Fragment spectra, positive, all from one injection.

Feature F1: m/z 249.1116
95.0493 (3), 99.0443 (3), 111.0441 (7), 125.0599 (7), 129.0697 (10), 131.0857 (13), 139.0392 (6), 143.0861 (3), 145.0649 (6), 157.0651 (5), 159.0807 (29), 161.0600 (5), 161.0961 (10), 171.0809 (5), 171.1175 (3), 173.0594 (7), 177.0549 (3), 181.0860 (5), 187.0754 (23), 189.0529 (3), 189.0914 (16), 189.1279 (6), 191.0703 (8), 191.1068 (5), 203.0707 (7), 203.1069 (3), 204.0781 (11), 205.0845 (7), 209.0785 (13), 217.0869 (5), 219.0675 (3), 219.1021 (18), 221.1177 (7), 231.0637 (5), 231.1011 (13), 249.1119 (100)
Ion formula C14H17O4+; adduct and structure open. Estimated probability 0.99. tR 128 s.
Peaks:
95.0493 C6H7O+
99.0443 C5H7O2+
111.0441 C6H7O2+
125.0599 C7H9O2+
129.0697 C10H9+
131.0857 C10H11+
139.0392 C7H7O3+
143.0861 C11H11+
145.0649 C10H9O+
157.0651 C11H9O+ (C3H8O3 lost)
159.0807 C11H11O+ (C3H6O3 lost)
161.0600 C10H9O2+ (C4H8O2 lost)
161.0961 C11H13O+ (C3H4O3 lost)
171.0809 C12H11O+ (C2H6O3 lost)
171.1175 C13H15+ (CH2O4 lost)
173.0594 C11H9O2+ (C3H8O2 lost)
177.0549 C10H9O3+ (C4H8O lost)
181.0860 C10H13O3+ (C4H4O lost)
187.0754 C12H11O2+ (C2H6O2 lost)
189.0914 C12H13O2+ (C2H4O2 lost)
191.0703 C11H11O3+ (C3H6O lost)
191.1068 C12H15O2+ (C2H2O2 lost)
203.0707 C12H11O3+ (C2H6O lost)
203.1069 C13H15O2+ (CH2O2 lost)
204.0781 C12H12O3+•
217.0869 C13H13O3+ (CH4O lost)
219.1021 C13H15O3+ (CH2O lost)
221.1177 C13H17O3+ (CO lost)
231.1011 C14H15O3+ (H2O lost)
249.1119 precursor

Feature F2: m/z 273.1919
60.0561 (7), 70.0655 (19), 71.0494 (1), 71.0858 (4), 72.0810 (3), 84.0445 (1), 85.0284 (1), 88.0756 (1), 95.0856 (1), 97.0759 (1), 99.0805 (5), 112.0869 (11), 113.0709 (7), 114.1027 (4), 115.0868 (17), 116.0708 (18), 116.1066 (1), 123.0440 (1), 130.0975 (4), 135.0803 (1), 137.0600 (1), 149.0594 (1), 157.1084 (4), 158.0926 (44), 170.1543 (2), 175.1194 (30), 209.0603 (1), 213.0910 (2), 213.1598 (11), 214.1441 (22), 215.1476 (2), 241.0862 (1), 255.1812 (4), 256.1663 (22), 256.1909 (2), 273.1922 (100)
Arg-C6:0, C12H24N4O3, [M+H]+, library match (level 2). SMILES CCCCCC(=O)NC(CCCN=C(N)N)C(=O)O. tR 127 s.
Peaks:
70.0655 C4H8N+
71.0494 C4H7O+
71.0858 C5H11+ (*CCCCC)
72.0810 C4H10N+
88.0756 C4H10NO+
97.0759 C5H9N2+
99.0805 C6H11O+ (*C(=O)CCCCC)
112.0869 C5H10N3+
113.0709 C5H9N2O+
114.1027 C5H12N3+
115.0868 C5H11N2O+
116.0708 C5H10NO2+
116.1066 C6H14NO+ (*NC(=O)CCCCC)
130.0975 C5H12N3O+
157.1084 C6H13N4O+
158.0926 C6H12N3O2+ (*C(CCCN=C(N)N)C(=O)O)
170.1543 C10H20NO+
175.1194 C6H15N4O2+ (*NC(CCCN=C(N)N)C(=O)O)
213.1598 C11H21N2O2+ (CH4N2O lost)
214.1441 C11H20NO3+ (*CCCC(NC(=O)CCCCC)C(=O)O)
256.1663 C12H22N3O3+ (NH3 lost)
273.1922 precursor

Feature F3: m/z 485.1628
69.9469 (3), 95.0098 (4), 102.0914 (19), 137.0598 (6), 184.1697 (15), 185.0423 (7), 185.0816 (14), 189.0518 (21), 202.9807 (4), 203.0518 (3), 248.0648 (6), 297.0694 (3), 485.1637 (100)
Unknown. tR 115 s.

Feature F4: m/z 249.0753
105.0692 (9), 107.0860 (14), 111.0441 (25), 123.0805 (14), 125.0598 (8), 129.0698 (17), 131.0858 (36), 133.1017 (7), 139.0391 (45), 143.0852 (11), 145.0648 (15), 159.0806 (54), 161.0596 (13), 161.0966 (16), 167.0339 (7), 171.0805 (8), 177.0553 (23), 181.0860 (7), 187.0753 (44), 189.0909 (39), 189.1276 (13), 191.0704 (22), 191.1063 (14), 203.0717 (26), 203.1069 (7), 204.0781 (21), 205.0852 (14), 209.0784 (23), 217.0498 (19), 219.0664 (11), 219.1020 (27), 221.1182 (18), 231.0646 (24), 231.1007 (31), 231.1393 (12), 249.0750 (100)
Ion formula C13H13O5+; adduct and structure open. Estimated probability 0.99. tR 127 s.
Peaks:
105.0692 C8H9+
111.0441 C6H7O2+
125.0598 C7H9O2+
129.0698 C10H9+
131.0858 C10H11+
133.1017 C10H13+
139.0391 C7H7O3+
143.0852 C11H11+
145.0648 C10H9O+
159.0806 C11H11O+ (C2H2O4 lost)
161.0596 C10H9O2+ (C3H4O3 lost)
161.0966 C11H13O+ (C2O4 lost)
167.0339 C8H7O4+ (C5H6O lost)
171.0805 C12H11O+ (CH2O4 lost)
177.0553 C10H9O3+ (C3H4O2 lost)
187.0753 C12H11O2+ (CH2O3 lost)
191.0704 C11H11O3+ (C2H2O2 lost)
204.0781 C12H12O3+•
205.0852 C12H13O3+ (CO2 lost)
217.0498 C12H9O4+ (CH4O lost)
219.0664 C12H11O4+ (CH2O lost)
231.0646 C13H11O4+ (H2O lost)
249.0750 precursor

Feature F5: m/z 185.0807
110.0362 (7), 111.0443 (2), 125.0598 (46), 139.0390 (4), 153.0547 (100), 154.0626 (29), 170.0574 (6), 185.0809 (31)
Neutral formula C9H12O4 ([M+H]+); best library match 3,4,5-Trimethoxyphenol, SMILES COc1cc(O)cc(OC)c1OC. No standard was run, so an isomer is possible. Compound class: Benzenoids > Phenols. tR 112 s.
Peaks:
111.0443 C6H7O2+ (C3H6O2 lost)
125.0598 C7H9O2+ (C2H4O2 lost)
139.0390 C7H7O3+ (C2H6O lost)
153.0547 C8H9O3+ (CH4O lost)
154.0626 C8H10O3+•
185.0809 precursor

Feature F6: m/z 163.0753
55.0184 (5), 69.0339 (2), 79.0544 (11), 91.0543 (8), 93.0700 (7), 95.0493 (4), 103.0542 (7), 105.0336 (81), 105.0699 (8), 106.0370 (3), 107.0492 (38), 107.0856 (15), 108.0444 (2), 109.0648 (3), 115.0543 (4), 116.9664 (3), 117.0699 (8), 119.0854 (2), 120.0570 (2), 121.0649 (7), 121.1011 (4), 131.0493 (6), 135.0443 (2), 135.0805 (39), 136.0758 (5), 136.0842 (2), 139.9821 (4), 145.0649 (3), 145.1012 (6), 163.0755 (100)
Ion formula C10H11O2+; adduct and structure open. Possibly formed in the source. Estimated probability 1.00. tR 127 s.
Peaks:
55.0184 C3H3O+
79.0544 C6H7+ (C4H4O2 lost)
91.0543 C7H7+ (C3H4O2 lost)
93.0700 C7H9+ (C3H2O2 lost)
95.0493 C6H7O+ (C4H4O lost)
103.0542 C8H7+ (C2H4O2 lost)
105.0336 C7H5O+ (C3H6O lost)
105.0699 C8H9+ (C2H2O2 lost)
107.0492 C7H7O+ (C3H4O lost)
107.0856 C8H11+ (C2O2 lost)
109.0648 C7H9O+ (C3H2O lost)
115.0543 C9H7+ (CH4O2 lost)
117.0699 C9H9+ (CH2O2 lost)
121.0649 C8H9O+ (C2H2O lost)
131.0493 C9H7O+ (CH4O lost)
135.0805 C9H11O+ (CO lost)
163.0755 precursor

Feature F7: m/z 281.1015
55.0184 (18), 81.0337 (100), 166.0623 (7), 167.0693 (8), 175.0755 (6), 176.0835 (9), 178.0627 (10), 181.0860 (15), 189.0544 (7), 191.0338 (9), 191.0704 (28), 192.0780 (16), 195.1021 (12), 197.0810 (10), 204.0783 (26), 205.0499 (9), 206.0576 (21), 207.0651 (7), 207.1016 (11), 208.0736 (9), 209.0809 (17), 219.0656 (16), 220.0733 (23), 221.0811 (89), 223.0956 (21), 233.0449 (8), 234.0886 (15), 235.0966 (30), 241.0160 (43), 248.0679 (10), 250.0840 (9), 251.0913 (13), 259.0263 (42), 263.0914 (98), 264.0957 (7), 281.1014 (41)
Ion formula C14H17O6+; adduct and structure open. Estimated probability 0.99. tR 128 s.
Peaks:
55.0184 C3H3O+
81.0337 C5H5O+
175.0755 C11H11O2+
178.0627 C10H10O3+•
181.0860 C10H13O3+
189.0544 C11H9O3+ (C3H8O3 lost)
191.0338 C10H7O4+ (C4H10O2 lost)
191.0704 C11H11O3+ (C3H6O3 lost)
192.0780 C11H12O3+•
195.1021 C11H15O3+ (C3H2O3 lost)
197.0810 C10H13O4+ (C4H4O2 lost)
204.0783 C12H12O3+•
205.0499 C11H9O4+ (C3H8O2 lost)
206.0576 C11H10O4+•
207.0651 C11H11O4+ (C3H6O2 lost)
207.1016 C12H15O3+ (C2H2O3 lost)
209.0809 C11H13O4+ (C3H4O2 lost)
219.0656 C12H11O4+ (C2H6O2 lost)
220.0733 C12H12O4+•
221.0811 C12H13O4+ (C2H4O2 lost)
223.0956 C12H15O4+ (C2H2O2 lost)
233.0449 C12H9O5+ (C2H8O lost)
234.0886 C13H14O4+•
235.0966 C13H15O4+ (CH2O2 lost)
248.0679 C13H12O5+•
251.0913 C13H15O5+ (CH2O lost)
263.0914 C14H15O5+ (H2O lost)
281.1014 precursor

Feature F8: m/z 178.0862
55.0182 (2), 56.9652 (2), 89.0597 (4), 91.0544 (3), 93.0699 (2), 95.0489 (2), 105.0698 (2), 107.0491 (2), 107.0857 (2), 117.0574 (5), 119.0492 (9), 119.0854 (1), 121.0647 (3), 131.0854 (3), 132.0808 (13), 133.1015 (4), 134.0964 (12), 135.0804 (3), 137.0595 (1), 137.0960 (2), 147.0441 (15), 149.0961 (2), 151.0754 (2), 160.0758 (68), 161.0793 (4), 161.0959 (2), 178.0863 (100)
Ion C10H12NO2+, likely [M+H]+ of C10H11NO2; structure open. Estimated probability 0.87. tR 104 s.
Chance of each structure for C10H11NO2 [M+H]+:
CN1CC23CC1C=CC2=CC(=O)O3 (6%)
3-(methylaminomethyl)-3H-2-benzofuran-1-one, CNCC1OC(=O)c2ccccc21 (6%)
none of these (88%)
Peaks:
91.0544 C7H7+ (C3H5NO2 lost)
119.0492 C8H7O+ (C2H5NO lost)
121.0647 C8H9O+ (C2H3NO lost)
132.0808 C9H10N+ (CH2O2 lost)
134.0964 C9H12N+ (CO2 lost)
147.0441 C9H7O2+ (CH5N lost)
160.0758 C10H10NO+ (H2O lost)
178.0863 precursor

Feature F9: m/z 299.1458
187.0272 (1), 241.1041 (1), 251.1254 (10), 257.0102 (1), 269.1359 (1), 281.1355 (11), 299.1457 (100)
Ion C13H24NaO6+, likely [M+Na]+ of C13H24O6; structure open. Estimated probability 0.95. tR 108 s.
Peaks:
241.1041 C10H18NaO5+ (C3H6O lost)
251.1254 C12H20NaO4+ (CH4O2 lost)
269.1359 C12H22NaO5+ (CH2O lost)
281.1355 C13H22NaO5+ (H2O lost)
299.1457 precursor

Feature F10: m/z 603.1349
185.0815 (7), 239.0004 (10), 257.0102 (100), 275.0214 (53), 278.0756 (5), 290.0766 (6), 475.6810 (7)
Unassigned. tR 113 s.

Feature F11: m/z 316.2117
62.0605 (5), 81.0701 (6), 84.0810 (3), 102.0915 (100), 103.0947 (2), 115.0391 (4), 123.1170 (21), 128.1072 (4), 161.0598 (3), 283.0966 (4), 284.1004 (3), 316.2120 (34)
Ion C16H30NO5+, likely [M+H]+ of C16H29NO5; structure open. Class: Fatty Acyls. Estimated probability 0.91. tR 124 s.
Chance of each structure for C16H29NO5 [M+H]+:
COC(=O)CCC(=O)OCCN1C(C)(C)CC(O)CC1(C)C (11%)
CC1(C)CC(OC(=O)CCCC(=O)O)CC(C)(C)N1CCO (in silico) (3%)
COC(=O)CCC(=O)OC1CC(C)(C)N(CCO)C(C)(C)C1 (in silico) (3%)
none of these (83%)
Peaks:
62.0605 C2H8NO+
81.0701 C6H9+
102.0915 C5H12NO+
115.0391 C5H7O3+
123.1170 C9H15+
316.2120 precursor

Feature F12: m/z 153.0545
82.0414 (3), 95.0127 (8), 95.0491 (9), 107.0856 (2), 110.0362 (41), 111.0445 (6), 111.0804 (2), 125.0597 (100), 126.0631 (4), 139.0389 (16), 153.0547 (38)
Ion formula C8H9O3+; adduct and structure open. Estimated probability 1.00. tR 118 s.
Peaks:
95.0127 C5H3O2+ (C3H6O lost)
95.0491 C6H7O+ (C2H2O2 lost)
110.0362 C6H6O2+•
111.0445 C6H7O2+ (C2H2O lost)
125.0597 C7H9O2+ (CO lost)
139.0389 C7H7O3+ (CH2 lost)
153.0547 precursor

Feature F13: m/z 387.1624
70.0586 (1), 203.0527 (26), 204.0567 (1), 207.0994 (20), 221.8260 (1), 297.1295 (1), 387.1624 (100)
Ion C16H28NaO9+, likely [M+Na]+ of C16H28O9; structure open. Estimated probability 0.99. tR 103 s.
Peaks:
203.0527 C6H12NaO6+
207.0994 C10H16NaO3+
297.1295 C13H22NaO6+ (C3H6O3 lost)
387.1624 precursor

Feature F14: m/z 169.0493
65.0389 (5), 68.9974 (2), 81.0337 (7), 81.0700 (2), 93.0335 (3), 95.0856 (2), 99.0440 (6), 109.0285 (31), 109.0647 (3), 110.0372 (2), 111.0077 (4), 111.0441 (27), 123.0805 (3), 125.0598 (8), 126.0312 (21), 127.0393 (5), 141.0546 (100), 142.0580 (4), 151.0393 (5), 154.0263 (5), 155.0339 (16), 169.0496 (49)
Ion formula C8H9O4+; adduct and structure open. Estimated probability 1.00. tR 116 s.
Peaks:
65.0389 C5H5+
81.0337 C5H5O+ (C3H4O3 lost)
99.0440 C5H7O2+ (C3H2O2 lost)
109.0285 C6H5O2+ (C2H4O2 lost)
111.0077 C5H3O3+ (C3H6O lost)
111.0441 C6H7O2+ (C2H2O2 lost)
125.0598 C7H9O2+ (CO2 lost)
126.0312 C6H6O3+•
127.0393 C6H7O3+ (C2H2O lost)
141.0546 C7H9O3+ (CO lost)
151.0393 C8H7O3+ (H2O lost)
155.0339 C7H7O4+ (CH2 lost)
169.0496 precursor

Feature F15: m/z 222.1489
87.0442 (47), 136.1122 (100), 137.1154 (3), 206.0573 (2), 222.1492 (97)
Ion formula C13H20NO2+; adduct and structure open. Estimated probability 1.00. tR 121 s.
Peaks:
87.0442 C4H7O2+
136.1122 C9H14N+ (C4H6O2 lost)
222.1492 precursor

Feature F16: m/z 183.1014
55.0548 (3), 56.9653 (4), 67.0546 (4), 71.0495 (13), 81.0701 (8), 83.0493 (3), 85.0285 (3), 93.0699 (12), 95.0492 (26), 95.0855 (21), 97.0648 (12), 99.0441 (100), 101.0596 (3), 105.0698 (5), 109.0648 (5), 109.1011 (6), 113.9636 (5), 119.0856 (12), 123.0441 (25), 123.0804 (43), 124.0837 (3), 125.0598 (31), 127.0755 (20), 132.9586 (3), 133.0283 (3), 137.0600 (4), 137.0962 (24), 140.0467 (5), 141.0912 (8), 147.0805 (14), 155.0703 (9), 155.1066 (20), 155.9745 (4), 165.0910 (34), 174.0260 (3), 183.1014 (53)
Ion formula C10H15O3+; adduct and structure open. Estimated probability 1.00. tR 110 s.
Peaks:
67.0546 C5H7+
71.0495 C4H7O+
81.0701 C6H9+
93.0699 C7H9+ (C3H6O3 lost)
95.0492 C6H7O+ (C4H8O2 lost)
95.0855 C7H11+ (C3H4O3 lost)
97.0648 C6H9O+ (C4H6O2 lost)
99.0441 C5H7O2+ (C5H8O lost)
105.0698 C8H9+ (C2H6O3 lost)
109.0648 C7H9O+ (C3H6O2 lost)
109.1011 C8H13+ (C2H2O3 lost)
119.0856 C9H11+ (CH2O2 + H2O lost)
123.0441 C7H7O2+ (C3H8O lost)
125.0598 C7H9O2+ (C3H6O lost)
127.0755 C7H11O2+ (C3H4O lost)
137.0600 C8H9O2+ (C2H6O lost)
137.0962 C9H13O+ (CH2O2 lost)
141.0912 C8H13O2+ (C2H2O lost)
147.0805 C10H11O+ (2 H2O lost)
155.0703 C8H11O3+ (C2H4 lost)
155.1066 C9H15O2+ (CO lost)
165.0910 C10H13O2+ (H2O lost)
183.1014 precursor

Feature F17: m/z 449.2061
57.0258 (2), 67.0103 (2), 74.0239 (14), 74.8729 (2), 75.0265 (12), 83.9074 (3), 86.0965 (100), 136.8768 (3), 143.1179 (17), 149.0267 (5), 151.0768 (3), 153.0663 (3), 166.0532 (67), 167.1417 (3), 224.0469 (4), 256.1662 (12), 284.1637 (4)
Ion C18H33N4O7S+, likely [M+H]+ of C18H32N4O7S; structure open. Class: Polypeptides. Estimated probability 0.96. tR 101 s.
Chance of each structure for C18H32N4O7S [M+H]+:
CC(=O)NC(C)C(=O)NCC(=O)NC(CC(C)C)C(=O)NC(CCS(C)=O)C(=O)O (in silico) (6%)
CCC(C)C(NC(=O)CNC(=O)C(C)NC(C)=O)C(=O)NC(CCS(C)=O)C(=O)O (in silico) (4%)
none of these (90%)
Peaks:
74.0239 C2H4NO2+
75.0265 C3H7S+
86.0965 C5H12N+
143.1179 C7H15N2O+
149.0267 C5H9O3S+
166.0532 C5H12NO3S+
256.1662 C12H22N3O3+

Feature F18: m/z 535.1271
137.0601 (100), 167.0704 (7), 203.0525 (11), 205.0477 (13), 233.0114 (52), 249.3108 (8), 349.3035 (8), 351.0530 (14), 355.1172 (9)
Unassigned. tR 113 s.

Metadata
Mass spectrometer: Q Exactive
Study design: Study assesses how swabs used for collecting fecal samples affect LC-MS metabolomics. Swab types S1, S2 and S3 were extracted with water, ethanol or methanol at different concentrations, alongside swab-free blanks and fecal dilution series.
Sample metadata: run type: blank; method: C18 RP-UHPLC Q Exactive positive
Title: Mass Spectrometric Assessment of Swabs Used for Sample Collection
Keywords: Swab, metabolomics, GNPS, feces
Repository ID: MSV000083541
